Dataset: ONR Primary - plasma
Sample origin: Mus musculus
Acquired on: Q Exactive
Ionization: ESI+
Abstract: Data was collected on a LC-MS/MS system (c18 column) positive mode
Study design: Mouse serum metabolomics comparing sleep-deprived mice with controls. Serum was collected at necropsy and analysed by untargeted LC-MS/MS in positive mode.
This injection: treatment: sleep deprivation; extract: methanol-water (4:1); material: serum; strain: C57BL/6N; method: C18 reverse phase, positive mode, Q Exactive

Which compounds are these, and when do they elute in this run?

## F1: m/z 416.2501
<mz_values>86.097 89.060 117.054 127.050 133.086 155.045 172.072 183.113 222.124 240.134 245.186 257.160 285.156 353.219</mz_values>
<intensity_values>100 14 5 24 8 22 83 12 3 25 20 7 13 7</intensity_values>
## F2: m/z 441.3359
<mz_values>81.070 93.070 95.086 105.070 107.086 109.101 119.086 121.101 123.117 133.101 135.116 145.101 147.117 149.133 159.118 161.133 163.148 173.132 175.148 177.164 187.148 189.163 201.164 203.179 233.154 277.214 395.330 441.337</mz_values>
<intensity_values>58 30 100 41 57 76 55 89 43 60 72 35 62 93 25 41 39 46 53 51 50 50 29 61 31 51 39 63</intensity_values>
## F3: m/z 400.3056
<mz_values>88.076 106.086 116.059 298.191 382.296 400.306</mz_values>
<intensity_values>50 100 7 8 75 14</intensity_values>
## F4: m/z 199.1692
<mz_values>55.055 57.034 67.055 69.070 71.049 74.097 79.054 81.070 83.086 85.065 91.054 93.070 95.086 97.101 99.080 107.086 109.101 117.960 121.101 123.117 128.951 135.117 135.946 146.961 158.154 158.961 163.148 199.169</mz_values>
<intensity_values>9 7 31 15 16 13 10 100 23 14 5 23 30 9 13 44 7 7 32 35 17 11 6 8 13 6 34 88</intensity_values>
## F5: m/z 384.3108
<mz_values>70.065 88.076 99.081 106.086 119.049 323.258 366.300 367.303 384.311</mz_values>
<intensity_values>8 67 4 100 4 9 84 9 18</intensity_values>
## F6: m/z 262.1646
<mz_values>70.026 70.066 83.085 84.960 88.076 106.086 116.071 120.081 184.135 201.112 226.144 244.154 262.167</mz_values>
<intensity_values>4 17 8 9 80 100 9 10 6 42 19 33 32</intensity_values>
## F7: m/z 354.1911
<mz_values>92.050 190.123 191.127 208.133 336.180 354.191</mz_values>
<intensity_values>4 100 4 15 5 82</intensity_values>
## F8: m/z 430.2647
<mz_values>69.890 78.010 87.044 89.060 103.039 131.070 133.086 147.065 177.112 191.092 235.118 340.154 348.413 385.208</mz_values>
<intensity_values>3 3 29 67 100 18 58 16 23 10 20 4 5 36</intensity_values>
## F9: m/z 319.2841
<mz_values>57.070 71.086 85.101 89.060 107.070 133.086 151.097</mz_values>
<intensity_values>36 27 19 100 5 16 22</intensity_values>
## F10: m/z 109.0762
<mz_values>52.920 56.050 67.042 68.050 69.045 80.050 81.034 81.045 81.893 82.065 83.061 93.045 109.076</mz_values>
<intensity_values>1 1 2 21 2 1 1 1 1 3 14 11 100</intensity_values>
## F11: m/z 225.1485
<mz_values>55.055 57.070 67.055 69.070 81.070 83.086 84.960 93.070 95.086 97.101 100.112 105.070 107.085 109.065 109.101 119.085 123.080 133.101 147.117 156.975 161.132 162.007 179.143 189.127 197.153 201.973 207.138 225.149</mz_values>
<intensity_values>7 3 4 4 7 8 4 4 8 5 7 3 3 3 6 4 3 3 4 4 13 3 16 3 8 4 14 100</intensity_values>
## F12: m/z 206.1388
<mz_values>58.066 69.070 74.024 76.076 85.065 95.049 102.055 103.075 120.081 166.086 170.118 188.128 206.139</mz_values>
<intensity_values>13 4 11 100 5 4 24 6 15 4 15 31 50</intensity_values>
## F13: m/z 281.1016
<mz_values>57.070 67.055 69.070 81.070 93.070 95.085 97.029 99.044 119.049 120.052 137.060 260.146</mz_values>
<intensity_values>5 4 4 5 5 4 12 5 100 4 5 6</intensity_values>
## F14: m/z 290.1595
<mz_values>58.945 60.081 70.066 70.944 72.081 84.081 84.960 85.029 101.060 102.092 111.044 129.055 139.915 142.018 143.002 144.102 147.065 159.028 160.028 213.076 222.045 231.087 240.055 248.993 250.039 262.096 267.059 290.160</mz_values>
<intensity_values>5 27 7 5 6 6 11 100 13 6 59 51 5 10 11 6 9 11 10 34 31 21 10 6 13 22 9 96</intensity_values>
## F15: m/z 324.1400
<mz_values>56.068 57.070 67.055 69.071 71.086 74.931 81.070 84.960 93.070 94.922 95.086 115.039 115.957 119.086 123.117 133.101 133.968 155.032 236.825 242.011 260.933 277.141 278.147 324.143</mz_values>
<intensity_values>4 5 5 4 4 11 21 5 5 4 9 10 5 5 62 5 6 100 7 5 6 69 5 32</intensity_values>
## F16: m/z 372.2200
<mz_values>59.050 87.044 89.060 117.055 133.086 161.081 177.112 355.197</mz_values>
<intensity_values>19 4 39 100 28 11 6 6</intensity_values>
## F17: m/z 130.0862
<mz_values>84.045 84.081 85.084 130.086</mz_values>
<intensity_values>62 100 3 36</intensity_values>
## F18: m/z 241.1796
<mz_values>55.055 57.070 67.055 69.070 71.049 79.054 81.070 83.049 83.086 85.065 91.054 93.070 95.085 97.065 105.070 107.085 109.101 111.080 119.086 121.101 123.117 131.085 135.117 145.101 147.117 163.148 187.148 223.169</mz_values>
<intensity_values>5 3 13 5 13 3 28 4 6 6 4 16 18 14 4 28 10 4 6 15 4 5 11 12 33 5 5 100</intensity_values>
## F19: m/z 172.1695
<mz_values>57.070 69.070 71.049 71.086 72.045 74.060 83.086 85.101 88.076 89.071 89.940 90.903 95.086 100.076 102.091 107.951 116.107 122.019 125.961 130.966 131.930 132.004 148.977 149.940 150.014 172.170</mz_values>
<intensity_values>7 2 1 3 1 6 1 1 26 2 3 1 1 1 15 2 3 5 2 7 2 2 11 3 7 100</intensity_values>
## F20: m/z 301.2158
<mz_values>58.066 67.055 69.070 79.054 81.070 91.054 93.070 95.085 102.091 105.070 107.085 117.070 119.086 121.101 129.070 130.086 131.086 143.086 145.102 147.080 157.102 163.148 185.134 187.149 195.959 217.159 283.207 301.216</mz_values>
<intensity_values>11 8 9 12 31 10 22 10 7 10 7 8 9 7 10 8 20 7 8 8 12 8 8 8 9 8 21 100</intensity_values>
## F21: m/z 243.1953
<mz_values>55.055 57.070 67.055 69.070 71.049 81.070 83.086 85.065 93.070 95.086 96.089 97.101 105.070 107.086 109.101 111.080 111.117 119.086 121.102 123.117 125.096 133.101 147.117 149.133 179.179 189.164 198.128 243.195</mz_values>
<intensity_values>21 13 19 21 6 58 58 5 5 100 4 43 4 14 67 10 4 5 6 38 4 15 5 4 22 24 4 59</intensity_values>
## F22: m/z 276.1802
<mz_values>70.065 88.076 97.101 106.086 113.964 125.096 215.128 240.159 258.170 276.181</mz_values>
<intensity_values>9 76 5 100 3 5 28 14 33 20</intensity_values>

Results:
F1 (416.2501): Likely formula C18H33N5O6 ([M+H]+, ion C18H34N5O6+). Class: Polypeptides. Retention 2.7 min.
Peak assignments: 86.097 C5H12N+; 89.060 C4H9O2+; 117.054 C5H9O3+; 127.050 C5H7N2O2+; 133.086 C6H13O3+; 155.045 C6H7N2O3+; 172.072 C6H10N3O3+; 183.113 C9H15N2O2+; 240.134 C11H18N3O3+ (C7H16N2O3 lost); 245.186 C12H25N2O3+ (C6H9N3O3 lost); 257.160 C11H21N4O3+ (C7H13NO3 lost); 285.156 C12H21N4O4+ (C6H13NO2 lost); 353.219 C17H29N4O4+ (CH5NO2 lost)
F2 (441.3359): Ion formula C29H45O3+; adduct and structure open. Retention 5.9 min.
Peak assignments: 81.070 C6H9+; 93.070 C7H9+; 95.086 C7H11+; 105.070 C8H9+; 107.086 C8H11+; 109.101 C8H13+; 119.086 C9H11+; 121.101 C9H13+; 123.117 C9H15+; 133.101 C10H13+; 135.116 C10H15+; 145.101 C11H13+; 147.117 C11H15+; 149.133 C11H17+; 159.118 C12H15+; 161.133 C12H17+; 163.148 C12H19+; 173.132 C13H17+; 175.148 C13H19+; 177.164 C13H21+; 187.148 C14H19+; 201.164 C15H21+; 203.179 C15H23+; 233.154 C15H21O2+; 395.330 C28H43O+ (CH2O2 lost); 441.337 C29H45O3+ (precursor)
F3 (400.3056): Ion formula C22H42NO5+; adduct and structure open. Class: Fatty Acyls. Confidence 1.00. Retention 4.2 min.
Peak assignments: 88.076 C4H10NO+; 106.086 C4H12NO2+; 382.296 C22H40NO4+ (H2O lost); 400.306 C22H42NO5+ (precursor)
F4 (199.1692): Ion formula C12H23O2+; adduct and structure open. Confidence 1.00. Retention 4.9 min.
Peak assignments: 55.055 C4H7+ (C8H16O2 lost); 57.034 C3H5O+ (C9H18O lost); 67.055 C5H7+ (C7H16O2 lost); 69.070 C5H9+ (C7H14O2 lost); 71.049 C4H7O+ (C8H16O lost); 79.054 C6H7+ (C6H16O2 lost); 81.070 C6H9+ (C6H14O2 lost); 83.086 C6H11+ (C6H12O2 lost); 85.065 C5H9O+ (C7H14O lost); 91.054 C7H7+ (C5H16O2 lost); 93.070 C7H9+ (C5H14O2 lost); 95.086 C7H11+ (C5H12O2 lost); 97.101 C7H13+ (C5H10O2 lost); 99.080 C6H11O+ (C6H12O lost); 107.086 C8H11+ (C4H12O2 lost); 109.101 C8H13+ (C4H10O2 lost); 121.101 C9H13+ (C3H10O2 lost); 123.117 C9H15+ (C3H8O2 lost); 135.117 C10H15+ (C2H8O2 lost); 163.148 C12H19+ (2 H2O lost); 199.169 C12H23O2+ (precursor)
F5 (384.3108): Ion formula C22H42NO4+; adduct and structure open. Class: Fatty Acyls. Confidence 0.99. Retention 5.8 min.
Peak assignments: 70.065 C4H8N+; 88.076 C4H10NO+; 106.086 C4H12NO2+; 119.049 C8H7O+; 323.258 C20H35O3+ (C2H7NO lost); 366.300 C22H40NO3+ (H2O lost); 384.311 C22H42NO4+ (precursor)
F6 (262.1646): Likely formula C12H23NO5 ([M+H]+, ion C12H24NO5+). Class: Fatty Acyls. Retention 2.2 min.
Peak assignments: 70.066 C4H8N+ (C8H16O5 lost); 83.085 C6H11+ (C6H13NO5 lost); 88.076 C4H10NO+ (C8H14O4 lost); 106.086 C4H12NO2+ (C8H12O3 lost); 116.071 C5H10NO2+ (C7H14O3 lost); 120.081 C8H10N+ (C4H14O5 lost); 201.112 C10H17O4+ (C2H7NO lost); 226.144 C12H20NO3+ (2 H2O lost); 244.154 C12H22NO4+ (H2O lost); 262.167 C12H24NO5+ (precursor)
Possible structures for C12H23NO5 [M+H]+ (probability): O=C(O)CCCCCCC(=O)OCCNCCO (in silico) (13%); O=C(O)CCCCCCC(=O)N(CCO)CCO (in silico) (6%); none of these (81%)
F7 (354.1911): Formula C18H27NO6 ([M+H]+), rings plus double bonds: 6. No structure assigned. Retention 2.3 min.
Peak assignments: 92.050 C6H6N+; 190.123 C12H16NO+ (C6H12O5 lost); 208.133 C12H18NO2+ (C6H10O4 lost); 336.180 C18H26NO5+ (H2O lost); 354.191 C18H28NO6+ (precursor)
F8 (430.2647): Likely formula C18H36O10 ([M+NH4]+, ion C18H40NO10+). Retention 2.5 min.
Peak assignments: 87.044 C4H7O2+; 89.060 C4H9O2+; 103.039 C4H7O3+; 131.070 C6H11O3+; 133.086 C6H13O3+; 147.065 C6H11O4+; 177.112 C8H17O4+; 191.092 C8H15O5+; 235.118 C10H19O6+ (C8H21NO4 lost); 385.208 C16H33O10+ (C2H7N lost)
Possible structures for C18H36O10 [M+NH4]+ (probability): CCOC(=O)COCCOCCOCCOCCOCCOCCOCCO (35%); COC(=O)CCOCCOCCOCCOCCOCCOCCOCCO (13%); none of these (52%)
F9 (319.2841): Ion formula C18H39O4+; adduct and structure open. Class: Organooxygen compounds. Retention 6.5 min.
Peak assignments: 57.070 C4H9+; 71.086 C5H11+; 85.101 C6H13+; 107.070 C4H11O3+; 151.097 C6H15O4+ (C12H24 lost)
F10 (109.0762): Ion formula C6H9N2+; adduct and structure open. Retention 0.2 min.
Peak assignments: 56.050 C3H6N+ (C3H3N lost); 68.050 C4H6N+ (C2H3N lost); 69.045 C3H5N2+ (C3H4 lost); 80.050 C5H6N+ (CH3N lost); 81.045 C4H5N2+ (C2H4 lost); 82.065 C5H8N+ (HCN lost); 83.061 C4H7N2+ (C2H2 lost); 93.045 C5H5N2+ (CH4 lost); 109.076 C6H9N2+ (precursor)
F11 (225.1485): Ion formula C13H21O3+; adduct and structure open. Retention 4.8 min.
Peak assignments: 55.055 C4H7+ (C9H14O3 lost); 57.070 C4H9+ (C9H12O3 lost); 67.055 C5H7+ (C8H14O3 lost); 69.070 C5H9+ (C8H12O3 lost); 81.070 C6H9+ (C7H12O3 lost); 83.086 C6H11+ (C7H10O3 lost); 93.070 C7H9+ (C6H12O3 lost); 95.086 C7H11+ (C6H10O3 lost); 97.101 C7H13+ (C6H8O3 lost); 105.070 C8H9+ (C5H12O3 lost); 107.085 C8H11+ (C5H10O3 lost); 109.065 C7H9O+ (C6H12O2 lost); 109.101 C8H13+ (C5H8O3 lost); 119.085 C9H11+ (C4H10O3 lost); 123.080 C8H11O+ (C5H10O2 lost); 133.101 C10H13+ (C3H8O3 lost); 147.117 C11H15+ (C2H6O3 lost); 161.132 C12H17+ (CH2O2 + H2O lost); 179.143 C12H19O+ (CH2O2 lost); 189.127 C13H17O+ (2 H2O lost); 197.153 C12H21O2+ (CO lost); 207.138 C13H19O2+ (H2O lost); 225.149 C13H21O3+ (precursor)
F12 (206.1388): Putatively Dexpanthenol (C9H19NO4, [M+H]+): C(CCO)NC(=O)C(O)C(C)(C)CO. (Lipids and lipid-like molecules / Fatty Acyls). Retention 0.5 min.
Peak assignments: 58.066 C3H8N+ (C6H12O4 lost); 69.070 C5H9+ (C4H11NO4 lost); 74.024 C2H4NO2+ (C7H16O2 lost); 76.076 C3H10NO+ (C6H10O3 lost); 85.065 C5H9O+ (C4H11NO3 lost); 95.049 C6H7O+ (C3H13NO3 lost); 102.055 C4H8NO2+ (C5H12O2 lost); 103.075 C5H11O2+ (C4H9NO2 lost); 170.118 C9H16NO2+ (2 H2O lost); 188.128 C9H18NO3+ (H2O lost); 206.139 C9H20NO4+ (precursor)
F13 (281.1016): Ion formula C14H17O6+; adduct and structure open. Retention 5.1 min.
Peak assignments: 57.070 C4H9+; 81.070 C6H9+; 93.070 C7H9+ (C7H8O6 lost); 95.085 C7H11+ (C7H6O6 lost); 97.029 C5H5O2+ (C9H12O4 lost); 99.044 C5H7O2+ (C9H10O4 lost); 119.049 C8H7O+ (C6H10O5 lost); 137.060 C8H9O2+ (C6H8O4 lost)
F14 (290.1595): Level 3: CAR 6:1;O2 | C13H23NO6 | [M+H]+. Retention 0.5 min.
Peak assignments: 60.081 C3H10N+; 70.066 C4H8N+; 72.081 C4H10N+; 84.081 C5H10N+; 85.029 C4H5O2+; 101.060 C5H9O2+ (C8H15NO4 lost); 102.092 C5H12NO+ (C8H12O5 lost); 111.044 C6H7O2+ (C7H17NO4 lost); 129.055 C6H9O3+ (C7H15NO3 lost); 144.102 C7H14NO2+ (C6H10O4 lost); 147.065 C6H11O4+ (C7H13NO2 lost); 159.028 C6H7O5+ (C7H17NO lost); 213.076 C10H13O5+ (C3H11NO lost); 231.087 C10H15O6+ (C3H9N lost); 290.160 C13H24NO6+ (precursor)
F15 (324.1400): Likely formula C14H23NO6 ([M+Na]+, ion C14H23NNaO6+). Class: Fatty Acyls. Confidence 0.94. Retention 5.6 min.
Peak assignments: 57.070 C4H9+; 67.055 C5H7+; 71.086 C5H11+; 81.070 C6H9+; 93.070 C7H9+; 95.086 C7H11+; 115.039 C5H7O3+; 119.086 C9H11+; 123.117 C9H15+; 133.101 C10H13+ (C4H10NNaO6 lost); 155.032 C5H8NaO4+ (C9H15NO2 lost); 324.143 C14H23NNaO6+ (precursor)
F16 (372.2200): Best formula C19H33NO4S as [M+H]+; not identified further. Retention 2.7 min.
Peak assignments: 59.050 C3H7O+; 87.044 C4H7O2+; 117.055 C5H9O3+; 161.081 C7H13O4+
F17 (130.0862): Ion formula C6H12NO2+; adduct and structure open. Class: Carboxylic acids and derivatives. Confidence 1.00. Retention 0.2 min.
Peak assignments: 84.045 C4H6NO+ (C2H6O lost); 84.081 C5H10N+ (CH2O2 lost); 130.086 C6H12NO2+ (precursor)
F18 (241.1796): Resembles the [M+H]+ spectrum of FA 18:2;O (m/z 297.2424); the precursor differs by -C4H8. Formula C14H24O3, [M+H]+. The link is tentative. Retention 4.5 min.
Peak assignments: 67.055 C5H7+ (C9H18O3 lost); 71.049 C4H7O+ (C10H18O2 lost); 79.054 C6H7+ (C8H18O3 lost); 81.070 C6H9+ (C8H16O3 lost); 83.049 C5H7O+ (C9H18O2 lost); 83.086 C6H11+ (C8H14O3 lost); 91.054 C7H7+ (C7H18O3 lost); 93.070 C7H9+ (C7H16O3 lost); 95.085 C7H11+ (C7H14O3 lost); 97.065 C6H9O+ (C8H16O2 lost); 105.070 C8H9+ (C6H16O3 lost); 107.085 C8H11+ (C6H14O3 lost); 109.101 C8H13+ (C6H12O3 lost); 111.080 C7H11O+ (C7H14O2 lost); 119.086 C9H11+ (C5H14O3 lost); 121.101 C9H13+ (C5H12O3 lost); 123.117 C9H15+ (C5H10O3 lost); 131.085 C10H11+ (C4H14O3 lost); 135.117 C10H15+ (C4H10O3 lost); 145.101 C11H13+ (C3H12O3 lost); 147.117 C11H15+ (C3H10O3 lost); 163.148 C12H19+ (C2H6O3 lost); 187.148 C14H19+ (3 H2O lost); 223.169 C14H23O2+ (H2O lost)
F19 (172.1695): Likely formula C10H21NO ([M+H]+, ion C10H22NO+). Confidence 0.99. Retention 5.1 min.
Peak assignments: 57.070 C4H9+ (C6H13NO lost); 69.070 C5H9+ (C5H13NO lost); 71.049 C4H7O+ (C6H15N lost); 71.086 C5H11+ (C5H11NO lost); 72.045 C3H6NO+ (C7H16 lost); 74.060 C3H8NO+ (C7H14 lost); 83.086 C6H11+ (C4H11NO lost); 85.101 C6H13+ (C4H9NO lost); 88.076 C4H10NO+ (C6H12 lost); 100.076 C5H10NO+ (C5H12 lost); 102.091 C5H12NO+ (C5H10 lost); 116.107 C6H14NO+ (C4H8 lost); 172.170 C10H22NO+ (precursor)
Possible structures for C10H21NO [M+H]+ (probability): Decanamide, CCCCCCCCCC(N)=O (48%); none of these (52%)
F20 (301.2158): Ion formula C20H29O2+; adduct and structure open. Retention 4.8 min.
Peak assignments: 67.055 C5H7+; 69.070 C5H9+; 79.054 C6H7+; 81.070 C6H9+; 91.054 C7H7+; 93.070 C7H9+; 95.085 C7H11+; 105.070 C8H9+ (C12H20O2 lost); 107.085 C8H11+ (C12H18O2 lost); 117.070 C9H9+ (C11H20O2 lost); 119.086 C9H11+ (C11H18O2 lost); 121.101 C9H13+ (C11H16O2 lost); 129.070 C10H9+ (C10H20O2 lost); 131.086 C10H11+ (C10H18O2 lost); 143.086 C11H11+ (C9H18O2 lost); 145.102 C11H13+ (C9H16O2 lost); 147.080 C10H11O+ (C10H18O lost); 157.102 C12H13+ (C8H16O2 lost); 163.148 C12H19+ (C8H10O2 lost); 187.149 C14H19+ (C6H10O2 lost); 217.159 C15H21O+ (C5H8O lost); 283.207 C20H27O+ (H2O lost); 301.216 C20H29O2+ (precursor)
Possible structures (probability): CCCCCC=CC=C1C(=O)CCC1CC=CCCCC(=O)O as [M+H-H2O]+ (5%); PGB1, CCCCCC(O)C=CC1=C(CCCCCCC(=O)O)C(=O)CC1 as [M+H-2H2O]+ (5%); CCCCCC=CCC1C=CC(=O)C1CC=CCCCC(=O)O as [M+H-H2O]+ (4%); none of these (86%)
F21 (243.1953): Level 3: related to the [M+H-H2O]+ ion of 9,10-Dihydroxystearic acid, CCCCCCCCC(O)C(O)CCCCCCCC(=O)O, with -C4H8 (-56.0626 Da). Ion formula C14H27O3+. Treat the relationship as a lead only. Retention 5.5 min.
Peak assignments: 55.055 C4H7+ (C10H20O3 lost); 57.070 C4H9+ (C10H18O3 lost); 67.055 C5H7+ (C9H20O3 lost); 69.070 C5H9+ (C9H18O3 lost); 81.070 C6H9+ (C8H18O3 lost); 83.086 C6H11+ (C8H16O3 lost); 85.065 C5H9O+ (C9H18O2 lost); 95.086 C7H11+ (C7H16O3 lost); 97.101 C7H13+ (C7H14O3 lost); 109.101 C8H13+ (C6H14O3 lost); 111.117 C8H15+ (C6H12O3 lost); 123.117 C9H15+ (C5H12O3 lost); 133.101 C10H13+ (C4H14O3 lost); 147.117 C11H15+ (C3H12O3 lost); 189.164 C14H21+ (3 H2O lost); 243.195 C14H27O3+ (precursor)
F22 (276.1802): Likely formula C13H25NO5 ([M+H]+, ion C13H26NO5+). Confidence 1.00. Retention 2.7 min.
Peak assignments: 70.065 C4H8N+; 88.076 C4H10NO+ (C9H16O4 lost); 97.101 C7H13+ (C6H13NO5 lost); 106.086 C4H12NO2+ (C9H14O3 lost); 125.096 C8H13O+ (C5H13NO4 lost); 215.128 C11H19O4+ (C2H7NO lost); 240.159 C13H22NO3+ (2 H2O lost); 258.170 C13H24NO4+ (H2O lost); 276.181 C13H26NO5+ (precursor)
Possible structures for C13H25NO5 [M+H]+ (probability): O=C(O)CCCCCCCC(=O)OCCNCCO (in silico) (19%); O=C(O)CCCCCCCC(=O)N(CCO)CCO (in silico) (5%); none of these (76%)
